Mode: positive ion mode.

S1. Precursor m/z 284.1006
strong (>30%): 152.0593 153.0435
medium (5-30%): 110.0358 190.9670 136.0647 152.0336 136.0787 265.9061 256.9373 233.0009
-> Likely formula C10H13N5O5 ([M+H]+, ion C10H14N5O5+). (p = 0.95). Elutes at 32 s.
Chance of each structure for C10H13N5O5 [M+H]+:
  36% Guanosine, Nc1nc2c(ncn2C2OC(CO)C(O)C2O)c(=O)[nH]1
  8% Nc1nc2c(ncn2COC(CO)COC=O)c(=O)[nH]1
  5% Nc1nc(=O)n2ccn(C3OC(CO)C(O)C3O)c2n1
  51% other
Peaks:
  110.0358 = C4H4N3O+ (loss of C6H10N2O4)
  152.0336 = C7H6NO3+ (loss of C3H8N4O2)

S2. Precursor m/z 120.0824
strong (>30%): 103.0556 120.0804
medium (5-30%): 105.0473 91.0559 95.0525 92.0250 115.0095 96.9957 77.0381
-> Composition C8H10N+; not identified further. Possibly formed in the source. (p = 1.00). Elutes at 42 s.
Peaks:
  77.0381 = C6H5+ (loss of C2H5N)
  91.0559 = C7H7+ (loss of CH3N)
  103.0556 = C8H7+ (loss of NH3)
  120.0804 = precursor

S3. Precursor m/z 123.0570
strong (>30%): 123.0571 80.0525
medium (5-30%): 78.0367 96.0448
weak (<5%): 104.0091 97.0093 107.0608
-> No confident match or formula. Elutes at 98 s.

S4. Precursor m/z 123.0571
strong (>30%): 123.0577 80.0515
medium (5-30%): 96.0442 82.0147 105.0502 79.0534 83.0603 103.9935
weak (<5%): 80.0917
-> Unknown. Elutes at 131 s.

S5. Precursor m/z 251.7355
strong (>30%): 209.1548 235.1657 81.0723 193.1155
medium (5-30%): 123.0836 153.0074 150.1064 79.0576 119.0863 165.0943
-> No confident match or formula. Elutes at 154 s.

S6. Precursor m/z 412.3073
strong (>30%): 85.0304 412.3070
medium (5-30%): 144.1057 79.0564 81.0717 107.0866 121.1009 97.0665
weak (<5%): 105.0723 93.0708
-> Composition C23H42NO5+; not identified further. (p = 0.97). Elutes at 160 s.
Peaks:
  81.0717 = C6H9+
  85.0304 = C4H5O2+
  93.0708 = C7H9+
  97.0665 = C6H9O+
  107.0866 = C8H11+
  121.1009 = C9H13+
  412.3070 = precursor

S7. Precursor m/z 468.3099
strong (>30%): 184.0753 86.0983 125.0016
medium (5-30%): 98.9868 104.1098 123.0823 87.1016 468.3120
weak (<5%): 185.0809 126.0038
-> Tentative: LPC 14:0 (C22H46NO7P, [M+H]+). Branching and the place of the chain on the backbone are not determined. Elutes at 165 s.
Peaks:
  86.0983 = C5H12N+
  468.3120 = precursor

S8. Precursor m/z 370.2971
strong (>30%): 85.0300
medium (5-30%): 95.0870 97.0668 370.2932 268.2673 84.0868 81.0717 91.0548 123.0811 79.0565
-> Composition C21H40NO4+; not identified further. (p = 0.94). Elutes at 167 s.
Peaks:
  81.0717 = C6H9+
  85.0300 = C4H5O2+
  91.0548 = C7H7+
  95.0870 = C7H11+
  97.0668 = C6H9O+
  123.0811 = C8H11O+
  370.2932 = precursor

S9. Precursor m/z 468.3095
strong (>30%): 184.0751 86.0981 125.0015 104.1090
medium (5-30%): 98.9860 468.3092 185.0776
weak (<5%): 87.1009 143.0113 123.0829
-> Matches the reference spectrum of LPC 14:0: C22H46NO7P, ion [M+H]+. Elutes at 168 s.
Peaks:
  86.0981 = C5H12N+
  98.9860 = H4O4P+
  104.1090 = C5H14NO+
  468.3092 = precursor

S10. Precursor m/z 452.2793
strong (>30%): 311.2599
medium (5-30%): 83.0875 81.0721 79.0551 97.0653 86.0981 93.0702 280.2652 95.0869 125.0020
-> LPE 16:1, C21H42NO7P, [M+H]+; lysophosphatidylethanolamine by its class-specific fragments. Elutes at 168 s.
Peaks:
  79.0551 = C6H7+
  83.0875 = C6H11+
  93.0702 = C7H9+
  95.0869 = C7H11+
  97.0653 = C6H9O+
  280.2652 = C18H34NO+ (loss of C3H9O6P)
  311.2599 = C19H35O3+ (loss of C2H8NO4P)

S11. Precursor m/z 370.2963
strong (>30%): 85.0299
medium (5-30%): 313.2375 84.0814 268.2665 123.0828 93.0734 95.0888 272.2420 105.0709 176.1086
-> Composition C21H40NO4+; not identified further. (p = 0.99). Elutes at 168 s.
Peaks:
  84.0814 = C5H10N+
  85.0299 = C4H5O2+
  105.0709 = C8H9+
  176.1086 = C11H14NO+ (loss of C10H26O3)
  268.2665 = C17H34NO+ (loss of C4H6O3)
  313.2375 = C18H33O4+ (loss of C3H7N)

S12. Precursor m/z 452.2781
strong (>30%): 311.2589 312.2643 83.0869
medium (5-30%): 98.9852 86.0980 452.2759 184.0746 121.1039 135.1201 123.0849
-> Composition C21H43NO7P+; not identified further. (p = 0.93). Elutes at 170 s.
Peaks:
  83.0869 = C6H11+
  86.0980 = C5H12N+
  98.9852 = H4O4P+
  311.2589 = C19H35O3+ (loss of C2H8NO4P)
  452.2759 = precursor

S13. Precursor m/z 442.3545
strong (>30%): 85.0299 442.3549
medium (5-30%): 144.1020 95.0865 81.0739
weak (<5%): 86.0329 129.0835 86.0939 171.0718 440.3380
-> CAR 18:1;O, C25H47NO5, [M+H]+; acylcarnitine by its class-specific fragments. Elutes at 176 s.
Peaks:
  85.0299 = C4H5O2+
  95.0865 = C7H11+
  144.1020 = C7H14NO2+
  442.3549 = precursor

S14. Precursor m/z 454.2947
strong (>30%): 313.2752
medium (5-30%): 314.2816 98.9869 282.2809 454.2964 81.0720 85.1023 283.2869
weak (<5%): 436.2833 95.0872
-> Lipid: LPE 16:0 (C21H44NO7P, [M+H]+). The spectrum gives chain length, not branching or attachment site. Elutes at 178 s.
Peaks:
  85.1023 = C6H13+
  95.0872 = C7H11+
  282.2809 = C18H36NO+ (loss of C3H9O6P)
  313.2752 = C19H37O3+ (loss of C2H8NO4P)
  436.2833 = C21H43NO6P+ (loss of H2O)
  454.2964 = precursor

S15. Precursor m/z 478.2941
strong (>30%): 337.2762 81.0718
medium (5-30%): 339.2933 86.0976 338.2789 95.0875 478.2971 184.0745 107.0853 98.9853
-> Composition C23H45NO7P+; not identified further. Class: Glycerophospholipids. (p = 0.97). Elutes at 178 s.
Peaks:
  81.0718 = C6H9+
  86.0976 = C5H12N+
  95.0875 = C7H11+
  98.9853 = H4O4P+
  107.0853 = C8H11+
  337.2762 = C21H37O3+ (loss of C2H8NO4P)
  339.2933 = C21H39O3+ (loss of C2H6NO4P)

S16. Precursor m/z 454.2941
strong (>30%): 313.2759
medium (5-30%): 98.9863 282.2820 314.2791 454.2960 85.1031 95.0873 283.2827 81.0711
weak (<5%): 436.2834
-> Level 3: LPE 16:0 | C21H44NO7P | [M+H]+. The spectrum gives chain length, not branching or attachment site. Elutes at 179 s.
Peaks:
  81.0711 = C6H9+
  85.1031 = C6H13+
  95.0873 = C7H11+
  282.2820 = C18H36NO+ (loss of C3H9O6P)
  313.2759 = C19H37O3+ (loss of C2H8NO4P)
  436.2834 = C21H43NO6P+ (loss of H2O)
  454.2960 = precursor

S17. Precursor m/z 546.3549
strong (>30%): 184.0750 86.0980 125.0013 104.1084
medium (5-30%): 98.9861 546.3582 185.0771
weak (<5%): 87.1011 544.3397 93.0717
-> [M+H]+ of LPC 20:3, C28H52NO7P (rule-based lipid annotation). Elutes at 182 s.
Peaks:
  86.0980 = C5H12N+
  104.1084 = C5H14NO+
  546.3582 = precursor

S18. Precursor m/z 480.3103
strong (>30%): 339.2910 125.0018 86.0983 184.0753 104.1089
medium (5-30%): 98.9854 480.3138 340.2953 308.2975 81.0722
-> Composition C23H47NO7P+; not identified further. Class: Glycerophospholipids. (p = 1.00). Elutes at 184 s.
Peaks:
  86.0983 = C5H12N+
  98.9854 = H4O4P+
  104.1089 = C5H14NO+
  308.2975 = C20H38NO+ (loss of C3H9O6P)
  339.2910 = C21H39O3+ (loss of C2H8NO4P)
  480.3138 = precursor

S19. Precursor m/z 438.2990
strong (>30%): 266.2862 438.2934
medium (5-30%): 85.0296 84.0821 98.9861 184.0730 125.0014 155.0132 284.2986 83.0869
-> Composition C21H45NO6P+; not identified further. Class: Glycerophospholipids. (p = 0.98). Elutes at 186 s.
Peaks:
  83.0869 = C6H11+
  84.0821 = C5H10N+
  85.0296 = C4H5O2+
  184.0730 = C5H15NO4P+
  266.2862 = C18H36N+ (loss of C3H9O6P)
  438.2934 = precursor

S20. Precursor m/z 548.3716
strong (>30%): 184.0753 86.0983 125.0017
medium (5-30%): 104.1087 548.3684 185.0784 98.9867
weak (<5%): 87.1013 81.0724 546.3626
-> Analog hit: LPC 20:1 or its isomer PC O-20:1 | [M+H]+ | delta -2.0157 | -H2. Likely C28H54NO7P, observed as [M+H]+. Most simply two fewer hydrogens (one more ring or double bond), position undetermined. Elutes at 189 s.
Peaks:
  86.0983 = C5H12N+
  104.1087 = C5H14NO+

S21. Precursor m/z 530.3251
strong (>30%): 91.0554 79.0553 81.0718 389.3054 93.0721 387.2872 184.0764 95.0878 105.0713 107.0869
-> Composition C27H49NO7P+; not identified further. Class: Glycerophospholipids. (p = 0.99). Elutes at 189 s.
Peaks:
  79.0553 = C6H7+
  81.0718 = C6H9+
  91.0554 = C7H7+
  105.0713 = C8H9+
  107.0869 = C8H11+
  184.0764 = C12H10NO+
  387.2872 = C25H39O3+ (loss of C2H10NO4P)
  389.3054 = C25H41O3+ (loss of C2H8NO4P)

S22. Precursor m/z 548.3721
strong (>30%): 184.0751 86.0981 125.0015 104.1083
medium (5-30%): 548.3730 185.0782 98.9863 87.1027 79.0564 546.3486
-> LPC 20:2, C28H54NO7P, [M+H]+; lysophosphatidylcholine by its class-specific fragments. Elutes at 190 s.
Peaks:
  86.0981 = C5H12N+
  104.1083 = C5H14NO+
  548.3730 = precursor

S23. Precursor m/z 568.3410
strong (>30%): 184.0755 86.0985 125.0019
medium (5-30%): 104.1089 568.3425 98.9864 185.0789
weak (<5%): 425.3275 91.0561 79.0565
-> LPC 22:6, C30H50NO7P, [M+H]+ (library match). Double-bond position and branching are not determined. Elutes at 193 s.
Peaks:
  104.1089 = C5H14NO+
  568.3425 = precursor

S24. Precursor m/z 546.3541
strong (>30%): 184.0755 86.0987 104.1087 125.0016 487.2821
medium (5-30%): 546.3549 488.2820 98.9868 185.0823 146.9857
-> Composition C26H54NNaO7P+; not identified further. (p = 1.00). Elutes at 196 s.
Peaks:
  104.1087 = C5H14NO+
  146.9857 = C4H4O4P+
  185.0823 = C9H13O4+
  487.2821 = C23H45NaO7P+ (loss of C3H9N)
  546.3549 = precursor

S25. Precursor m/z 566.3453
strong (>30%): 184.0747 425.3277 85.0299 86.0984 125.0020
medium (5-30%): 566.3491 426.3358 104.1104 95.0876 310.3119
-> Composition C27H53NO9P+; not identified further. Class: Glycerophospholipids. (p = 0.95). Elutes at 202 s.
Peaks:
  85.0299 = C4H5O2+
  86.0984 = C5H12N+
  310.3119 = C20H40NO+
  425.3277 = C25H45O5+ (loss of C2H8NO4P)
  426.3358 = C21H49NO5P+ (loss of C6H4O4)
  566.3491 = precursor

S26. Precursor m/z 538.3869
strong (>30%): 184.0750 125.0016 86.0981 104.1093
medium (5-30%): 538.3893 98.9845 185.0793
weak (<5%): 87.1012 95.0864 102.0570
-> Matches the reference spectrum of LPC 19:0: C27H56NO7P, ion [M+H]+. Elutes at 203 s.
Peaks:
  86.0981 = C5H12N+
  98.9845 = H4O4P+
  538.3893 = precursor

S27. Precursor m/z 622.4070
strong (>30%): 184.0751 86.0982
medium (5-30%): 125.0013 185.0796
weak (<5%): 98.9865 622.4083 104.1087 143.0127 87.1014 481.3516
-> Likely formula C31H61NO9P ([M]+, ion C31H61NO9P+). Class: Glycerophospholipids. (p = 0.96). Elutes at 205 s.
Peaks:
  86.0982 = C5H12N+
  622.4083 = precursor

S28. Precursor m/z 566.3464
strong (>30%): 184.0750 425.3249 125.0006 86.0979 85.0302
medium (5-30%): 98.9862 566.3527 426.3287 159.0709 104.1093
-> Composition C27H53NO9P+; not identified further. Class: Glycerophospholipids. (p = 0.92). Elutes at 206 s.
Peaks:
  85.0302 = C4H5O2+
  86.0979 = C5H12N+
  425.3249 = C25H45O5+ (loss of C2H8NO4P)

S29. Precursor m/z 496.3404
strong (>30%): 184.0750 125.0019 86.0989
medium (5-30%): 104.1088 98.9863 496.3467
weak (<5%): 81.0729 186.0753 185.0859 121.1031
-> Composition C24H51NO7P+; not identified further. Class: Glycerophospholipids. (p = 1.00). Elutes at 211 s.
Peaks:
  104.1088 = C5H14NO+

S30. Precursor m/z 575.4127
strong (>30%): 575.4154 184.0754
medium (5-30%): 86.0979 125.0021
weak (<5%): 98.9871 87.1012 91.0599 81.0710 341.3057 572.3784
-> Unassigned. Elutes at 212 s.

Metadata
MS platform: maXis
Sample metadata: run type: pooled QC
Title: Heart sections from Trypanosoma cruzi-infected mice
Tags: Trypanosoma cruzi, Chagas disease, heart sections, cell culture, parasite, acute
